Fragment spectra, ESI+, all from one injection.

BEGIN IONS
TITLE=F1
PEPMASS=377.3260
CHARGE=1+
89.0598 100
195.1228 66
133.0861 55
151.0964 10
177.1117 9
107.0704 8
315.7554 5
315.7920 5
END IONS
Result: Likely formula C21H44O5 ([M+H]+, ion C21H45O5+). Likely class: Organooxygen compounds. RT = 10.9 min.
Fragment ions: 107.0704: C4H11O3+; 151.0964: C6H15O4+; 195.1228: C8H19O5+ loss of C13H26
Possible structures for C21H44O5 [M+H]+ (probability): 2-[2-[2-(2-tridecoxyethoxy)ethoxy]ethoxy]ethanol, CCCCCCCCCCCCCOCCOCCOCCOCCO, p=0.46; 2-[2-[2-[2-(11-methyldodecoxy)ethoxy]ethoxy]ethoxy]ethanol, CC(C)CCCCCCCCCCOCCOCCOCCOCCO, p=0.03; not listed, p=0.51

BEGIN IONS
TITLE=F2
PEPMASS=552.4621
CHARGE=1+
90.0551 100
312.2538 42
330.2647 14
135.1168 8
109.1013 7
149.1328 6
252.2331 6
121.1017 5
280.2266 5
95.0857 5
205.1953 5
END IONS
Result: Composition C33H62NO5+; not identified further. Likely class: Carboxylic acids and derivatives. RT = 11.4 min.
Fragment ions: 90.0551: C3H8NO2+; 95.0857: C7H11+; 109.1013: C8H13+; 121.1017: C9H13+; 135.1168: C10H15+; 149.1328: C11H17+; 205.1953: C15H25+; 252.2331: C16H30NO+; 280.2266: C17H30NO2+; 312.2538: C18H34NO3+; 330.2647: C18H36NO4+

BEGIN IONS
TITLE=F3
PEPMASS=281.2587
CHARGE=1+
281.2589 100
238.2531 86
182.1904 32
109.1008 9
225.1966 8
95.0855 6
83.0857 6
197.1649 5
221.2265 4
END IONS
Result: Composition C17H33N2O+; not identified further. RT = 10.6 min.
Fragment ions: 83.0857: C6H11+ loss of C11H22N2O; 95.0855: C7H11+ loss of C10H22N2O; 109.1008: C8H13+ loss of C9H20N2O; 182.1904: C12H24N+ loss of C5H9NO; 197.1649: C11H21N2O+ loss of C6H12; 221.2265: C16H29+ loss of CH4N2O; 225.1966: C13H25N2O+ loss of C4H8; 238.2531: C16H32N+ loss of HNCO; 281.2589: C17H33N2O+ (precursor)

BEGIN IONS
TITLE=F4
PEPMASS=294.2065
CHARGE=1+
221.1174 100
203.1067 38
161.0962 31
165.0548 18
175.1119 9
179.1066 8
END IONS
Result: Composition C17H28NO3+; not identified further. Likely class: Benzene and substituted derivatives. RT = 10.3 min.
Fragment ions: 161.0962: C11H13O+ loss of C6H15NO2; 165.0548: C9H9O3+ loss of C8H19N; 175.1119: C12H15O+ loss of C5H13NO2; 179.1066: C11H15O2+ loss of C6H13NO; 221.1174: C13H17O3+ loss of C4H11N

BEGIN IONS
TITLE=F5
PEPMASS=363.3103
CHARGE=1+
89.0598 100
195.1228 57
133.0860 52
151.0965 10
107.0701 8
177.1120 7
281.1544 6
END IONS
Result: Likely formula C20H42O5 ([M+H]+, ion C20H43O5+). Likely class: Organooxygen compounds. RT = 10.7 min.
Fragment ions: 107.0701: C4H11O3+; 151.0965: C6H15O4+; 195.1228: C8H19O5+ loss of C12H24
Possible structures for C20H42O5 [M+H]+ (probability): 3,6,9,12-Tetraoxatetracosan-1-ol, CCCCCCCCCCCCOCCOCCOCCOCCO, p=0.30; 2-[2-[2-(2-dodecan-2-yloxyethoxy)ethoxy]ethoxy]ethanol, CCCCCCCCCCC(C)OCCOCCOCCOCCO, p=0.08; not listed, p=0.62

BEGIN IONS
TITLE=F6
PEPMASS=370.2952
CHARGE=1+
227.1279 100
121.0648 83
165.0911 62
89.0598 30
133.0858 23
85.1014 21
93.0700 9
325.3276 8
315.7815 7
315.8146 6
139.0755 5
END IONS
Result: Likely formula C21H36O4 ([M+NH4]+, ion C21H40NO4+). Likely class: Phenol ethers. RT = 10.6 min.
Fragment ions: 85.1014: C6H13+; 93.0700: C7H9+; 121.0648: C8H9O+; 139.0755: C8H11O2+; 165.0911: C10H13O2+; 227.1279: C12H19O4+ loss of C9H21N
Possible structures for C21H36O4 [M+NH4]+ (probability): CCCCCCC(C)(C)c1ccc(OCCOCCOCCO)cc1, p=0.29; not listed, p=0.71

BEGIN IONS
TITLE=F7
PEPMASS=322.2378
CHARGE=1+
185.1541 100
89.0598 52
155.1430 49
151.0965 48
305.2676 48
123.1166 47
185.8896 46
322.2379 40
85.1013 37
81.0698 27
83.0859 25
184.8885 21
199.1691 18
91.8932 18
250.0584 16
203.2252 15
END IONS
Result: Composition C19H32NO3+; not identified further. RT = 10.3 min.
Fragment ions: 81.0698: C6H9+; 83.0859: C6H11+; 85.1013: C6H13+; 123.1166: C9H15+ loss of C10H17NO3; 155.1430: C10H19O+ loss of C9H13NO2; 185.1541: C11H21O2+ loss of C8H11NO; 199.1691: C12H23O2+ loss of C7H9NO; 322.2379: C19H32NO3+ (precursor)

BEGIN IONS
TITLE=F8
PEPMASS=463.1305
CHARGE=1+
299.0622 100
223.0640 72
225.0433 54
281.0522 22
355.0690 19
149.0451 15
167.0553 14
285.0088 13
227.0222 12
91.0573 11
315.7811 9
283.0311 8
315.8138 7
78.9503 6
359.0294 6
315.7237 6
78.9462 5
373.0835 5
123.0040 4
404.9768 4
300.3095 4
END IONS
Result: [M+H-2H2O]+ of C23H25F3N2O5S; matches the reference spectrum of CC1CN(c2ccc(OC(F)(F)F)cc2)CC(C)N1S(=O)(=O)c1cccc2c1CC(C(=O)O)C2. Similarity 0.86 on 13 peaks. RT = 10.8 min.
Fragment ions: 91.0573: C4H11S+; 281.0522: C16H7F2N2O+ loss of C7H15FO2S; 299.0622: C16H9F2N2O2+ loss of C7H13FOS; 355.0690: C19H10F3N2O2+ loss of C4H12OS; 359.0294: C17H9F2N2O3S+ loss of C6H13F; 373.0835: C16H16F3N2O3S+ loss of C7H6

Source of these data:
MS platform: Q Exactive
Study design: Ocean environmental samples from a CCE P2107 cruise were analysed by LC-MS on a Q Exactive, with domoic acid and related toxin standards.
Method: Q Exactive
Run type: blank
Data set: 220420 CCEP2107JA EnvMetabOrbi
Repository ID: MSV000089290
